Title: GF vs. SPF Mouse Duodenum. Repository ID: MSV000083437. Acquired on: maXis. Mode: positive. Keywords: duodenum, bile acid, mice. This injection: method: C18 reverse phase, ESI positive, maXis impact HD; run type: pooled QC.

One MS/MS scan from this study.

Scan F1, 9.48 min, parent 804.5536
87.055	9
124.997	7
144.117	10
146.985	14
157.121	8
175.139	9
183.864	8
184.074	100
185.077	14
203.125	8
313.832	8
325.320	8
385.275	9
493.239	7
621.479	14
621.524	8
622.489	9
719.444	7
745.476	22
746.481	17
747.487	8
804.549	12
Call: Lipid PC 38:7 (C46H78NO8P, [M+H]+); chains and positions are not fixed.
Peak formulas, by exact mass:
- 146.985 C4H4O4P+
- 157.121 C9H17O2+
- 184.074 C5H15NO4P+
- 385.275 C25H37O3+
- 804.549 C46H79NO8P+ (precursor)
